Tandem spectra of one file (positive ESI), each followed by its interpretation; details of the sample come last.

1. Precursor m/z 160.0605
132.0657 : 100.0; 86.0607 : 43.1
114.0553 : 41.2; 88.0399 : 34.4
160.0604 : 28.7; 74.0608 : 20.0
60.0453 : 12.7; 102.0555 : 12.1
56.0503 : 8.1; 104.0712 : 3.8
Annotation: Composition C6H10NO4+; not identified further. Class: Carboxylic acids and derivatives. RT 1.5 min.
Peak assignments: 160.0604: C6H10NO4+ precursor; 132.0657: C5H10NO3+ (CO lost); 114.0553: C5H8NO2+ (CH2O2 lost); 102.0555: C4H8NO2+ (C2H2O2 lost); 88.0399: C3H6NO2+ (C3H4O2 lost); 86.0607: C4H8NO+ (C2H2O3 lost); 74.0608: C3H8NO+ (C3H2O3 lost); 60.0453: C2H6NO+; 56.0503: C3H6N+

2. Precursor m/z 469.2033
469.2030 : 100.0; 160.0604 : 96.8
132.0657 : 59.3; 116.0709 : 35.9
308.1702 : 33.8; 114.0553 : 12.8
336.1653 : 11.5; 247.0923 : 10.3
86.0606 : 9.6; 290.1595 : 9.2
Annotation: Ion C18H33N2O12+, likely [M+H]+ of C18H32N2O12; structure open. RT 1.5 min.
Peak assignments: 469.2030: C18H33N2O12+ precursor; 160.0604: C6H10NO4+; 132.0657: C5H10NO3+; 116.0709: C5H10NO2+; 114.0553: C5H8NO2+; 86.0606: C4H8NO+
Candidates for C18H32N2O12 [M+H]+, with the chance of each: 7% O=C(O)CN(CCN(CC(=O)O)CC(=O)OCCOCCOCCOCCO)CC(=O)O (in silico); 5% O=C(O)CN(CCOCCOCCOCCOCCN(CC(=O)O)CC(=O)O)CC(=O)O (in silico); 4% O=C(O)CN(CCN(CC(=O)OCCOCCO)CC(=O)OCCOCCO)CC(=O)O; 84% none of these

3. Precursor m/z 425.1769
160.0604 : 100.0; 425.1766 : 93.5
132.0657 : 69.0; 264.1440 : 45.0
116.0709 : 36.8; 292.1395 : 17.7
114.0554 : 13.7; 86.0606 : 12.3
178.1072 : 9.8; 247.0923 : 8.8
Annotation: Ion C16H29N2O11+, likely [M+H]+ of C16H28N2O11; structure open. Class: Carboxylic acids and derivatives. RT 1.5 min.
Peak assignments: 425.1766: C16H29N2O11+ precursor; 292.1395: C12H22NO7+; 178.1072: C7H16NO4+; 160.0604: C6H10NO4+; 132.0657: C5H10NO3+; 116.0709: C5H10NO2+; 114.0554: C5H8NO2+; 86.0606: C4H8NO+
Candidates for C16H28N2O11 [M+H]+, with the chance of each: 46% O=C(O)CN(CCOCCOCCOCCN(CC(=O)O)CC(=O)O)CC(=O)O; 7% O=C(O)CN(CCN(CC(=O)O)CC(=O)OCCOCCOCCO)CC(=O)O (in silico); 47% none of these

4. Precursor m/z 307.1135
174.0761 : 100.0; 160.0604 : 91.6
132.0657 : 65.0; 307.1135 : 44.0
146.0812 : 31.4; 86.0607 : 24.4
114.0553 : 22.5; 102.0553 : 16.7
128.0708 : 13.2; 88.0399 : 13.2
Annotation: Ion C11H19N2O8+, likely [M+H]+ of C11H18N2O8; structure open. Class: Carboxylic acids and derivatives. RT 1.6 min.
Peak assignments: 307.1135: C11H19N2O8+ precursor; 174.0761: C7H12NO4+; 160.0604: C6H10NO4+; 146.0812: C6H12NO3+; 132.0657: C5H10NO3+; 128.0708: C6H10NO2+; 114.0553: C5H8NO2+; 102.0553: C4H8NO2+; 88.0399: C3H6NO2+; 86.0607: C4H8NO+
Candidates for C11H18N2O8 [M+H]+, with the chance of each: 14% CC(C(=O)O)N(CCN(CC(=O)O)CC(=O)O)CC(=O)O; 4% COC(=O)CN(CCN(CC(=O)O)CC(=O)O)CC(=O)O (in silico); 3% CC(CN(CC(=O)O)CC(=O)O)N(CC(=O)O)CC(=O)O; 79% none of these

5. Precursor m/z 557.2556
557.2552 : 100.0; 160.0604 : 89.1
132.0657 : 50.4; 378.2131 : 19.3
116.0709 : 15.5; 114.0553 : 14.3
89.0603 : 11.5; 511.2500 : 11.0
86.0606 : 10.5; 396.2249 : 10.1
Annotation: Ion C22H41N2O14+, likely [M+H]+ of C22H40N2O14; structure open. Class: Carboxylic acids and derivatives. RT 1.6 min.
Peak assignments: 557.2552: C22H41N2O14+ precursor; 396.2249: C17H34NO9+; 378.2131: C17H32NO8+; 160.0604: C6H10NO4+; 132.0657: C5H10NO3+; 116.0709: C5H10NO2+; 114.0553: C5H8NO2+; 89.0603: C4H9O2+; 86.0606: C4H8NO+

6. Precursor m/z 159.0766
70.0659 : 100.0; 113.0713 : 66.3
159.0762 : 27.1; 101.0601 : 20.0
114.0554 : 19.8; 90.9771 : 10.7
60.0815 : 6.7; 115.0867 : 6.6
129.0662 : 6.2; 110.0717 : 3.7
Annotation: Composition C6H11N2O3+; not identified further. RT 1.6 min.
Peak assignments: 159.0762: C6H11N2O3+ precursor; 129.0662: C5H9N2O2+ (CH2O lost); 115.0867: C5H11N2O+ (CO2 lost); 114.0554: C5H8NO2+ (CH3NO lost); 113.0713: C5H9N2O+ (CH2O2 lost); 101.0601: C5H9O2+ (CH2N2O lost); 70.0659: C4H8N+ (C2H3NO3 lost); 60.0815: C3H10N+ (C3HNO3 lost)

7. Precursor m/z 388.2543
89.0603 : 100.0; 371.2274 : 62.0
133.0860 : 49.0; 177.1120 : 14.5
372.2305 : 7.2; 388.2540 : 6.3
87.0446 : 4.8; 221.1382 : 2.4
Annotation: [M+NH4]+ of C16H34O9: Octaethylene glycol, OCCOCCOCCOCCOCCOCCOCCOCCO. Class: Organooxygen compounds. RT 1.6 min.
Peak assignments: 388.2540: C16H38NO9+ precursor; 177.1120: C8H17O4+; 133.0860: C6H13O3+; 89.0603: C4H9O2+; 87.0446: C4H7O2+
Candidates for C16H34O9 [M+NH4]+, with the chance of each: 92% Octaethylene glycol, OCCOCCOCCOCCOCCOCCOCCOCCO; 8% none of these

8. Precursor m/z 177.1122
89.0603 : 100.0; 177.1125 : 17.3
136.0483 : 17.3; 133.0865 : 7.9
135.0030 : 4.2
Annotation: Composition C8H17O4+; not identified further. RT 1.8 min.
Peak assignments: 177.1125: C8H17O4+ precursor; 133.0865: C6H13O3+ (C2H4O lost); 89.0603: C4H9O2+ (C4H8O2 lost)

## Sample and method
Acquired on: Q-Exactive MS
Study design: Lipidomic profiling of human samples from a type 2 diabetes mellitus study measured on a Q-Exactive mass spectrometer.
Sample: run type: pooled QC
Dataset: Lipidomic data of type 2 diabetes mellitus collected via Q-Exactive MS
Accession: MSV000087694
